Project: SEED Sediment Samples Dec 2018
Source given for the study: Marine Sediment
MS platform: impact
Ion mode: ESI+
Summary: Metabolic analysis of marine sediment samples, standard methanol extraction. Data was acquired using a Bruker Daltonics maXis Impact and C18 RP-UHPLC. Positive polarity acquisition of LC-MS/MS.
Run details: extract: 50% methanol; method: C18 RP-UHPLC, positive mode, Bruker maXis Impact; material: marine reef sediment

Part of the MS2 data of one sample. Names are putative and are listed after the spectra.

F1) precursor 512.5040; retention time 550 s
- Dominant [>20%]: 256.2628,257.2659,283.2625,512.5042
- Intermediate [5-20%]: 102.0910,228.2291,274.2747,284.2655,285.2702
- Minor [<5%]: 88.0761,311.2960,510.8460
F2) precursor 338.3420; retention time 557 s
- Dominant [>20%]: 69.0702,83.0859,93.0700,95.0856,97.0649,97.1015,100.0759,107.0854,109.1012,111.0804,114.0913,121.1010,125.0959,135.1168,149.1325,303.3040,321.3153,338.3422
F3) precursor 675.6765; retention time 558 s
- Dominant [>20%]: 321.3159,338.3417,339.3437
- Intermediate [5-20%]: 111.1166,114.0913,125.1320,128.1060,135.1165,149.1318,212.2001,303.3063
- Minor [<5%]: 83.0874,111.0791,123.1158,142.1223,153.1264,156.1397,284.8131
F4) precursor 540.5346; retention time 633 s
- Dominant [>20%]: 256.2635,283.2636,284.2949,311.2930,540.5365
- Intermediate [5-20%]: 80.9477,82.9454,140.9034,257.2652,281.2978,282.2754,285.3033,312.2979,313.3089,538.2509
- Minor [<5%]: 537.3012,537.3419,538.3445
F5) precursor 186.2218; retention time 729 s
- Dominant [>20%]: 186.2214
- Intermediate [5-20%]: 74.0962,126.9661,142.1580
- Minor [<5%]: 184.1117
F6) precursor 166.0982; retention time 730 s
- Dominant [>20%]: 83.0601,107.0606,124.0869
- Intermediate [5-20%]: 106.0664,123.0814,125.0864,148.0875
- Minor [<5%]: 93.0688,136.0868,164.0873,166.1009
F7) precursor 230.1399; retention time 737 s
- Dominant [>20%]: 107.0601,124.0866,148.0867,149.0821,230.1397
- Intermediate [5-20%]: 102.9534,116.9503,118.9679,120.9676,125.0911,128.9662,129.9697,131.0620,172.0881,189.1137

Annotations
F1 (512.5040): Ion formula C32H66NO3+; adduct and structure open. (p = 0.99).
Fragment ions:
512.5042 = C32H66NO3+ (precursor)
283.2625 = C18H35O2+
274.2747 = C16H36NO2+
256.2628 = C16H34NO+
102.0910 = C5H12NO+
88.0761 = C4H10NO+
F2 (338.3420): Ion formula C22H44NO+; adduct and structure open. (p = 1.00).
Fragment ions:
338.3422 = C22H44NO+ (precursor)
321.3153 = C22H41O+ loss of NH3
303.3040 = C22H39+ loss of H2O + NH3
149.1325 = C11H17+
135.1168 = C10H15+
125.0959 = C8H13O+
121.1010 = C9H13+
114.0913 = C6H12NO+
111.0804 = C7H11O+
109.1012 = C8H13+
107.0854 = C8H11+
100.0759 = C5H10NO+
97.1015 = C7H13+
97.0649 = C6H9O+
95.0856 = C7H11+
93.0700 = C7H9+
83.0859 = C6H11+
69.0702 = C5H9+
F3 (675.6765): Ion formula C44H87N2O2+; adduct and structure open. (p = 0.99).
Fragment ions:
338.3417 = C22H44NO+
321.3159 = C22H41O+
212.2001 = C13H26NO+
153.1264 = C10H17O+
149.1318 = C11H17+
142.1223 = C8H16NO+
135.1165 = C10H15+
128.1060 = C7H14NO+
125.1320 = C9H17+
123.1158 = C9H15+
114.0913 = C6H12NO+
111.1166 = C8H15+
F4 (540.5346): Ion formula C34H70NO3+; adduct and structure open. (p = 0.99).
Fragment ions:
540.5365 = C34H70NO3+ (precursor)
313.3089 = C20H41O2+
284.2949 = C18H38NO+
283.2636 = C18H35O2+
256.2635 = C16H34NO+
F5 (186.2218): Ion formula C12H28N+; adduct and structure open. (p = 1.00).
Fragment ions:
186.2214 = C12H28N+ (precursor)
142.1580 = C9H20N+ loss of C3H8
74.0962 = C4H12N+
F6 (166.0982): C8H12N3O+; most likely C8H11N3O as [M+H]+. No structure assigned. (p = 0.98).
Fragment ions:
148.0875 = C8H10N3+ loss of H2O
136.0868 = C7H10N3+ loss of CH2O
124.0869 = C6H10N3+ loss of C2H2O
107.0606 = C6H7N2+ loss of C2H5NO
83.0601 = C4H7N2+ loss of C4H5NO
F7 (230.1399): Ion formula C12H16N5+; adduct and structure open.
Fragment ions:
230.1397 = C12H16N5+ (precursor)
189.1137 = C10H13N4+ loss of C2H3N
149.0821 = C7H9N4+ loss of C5H7N
148.0867 = C8H10N3+ loss of C4H6N2
124.0866 = C6H10N3+
107.0601 = C6H7N2+
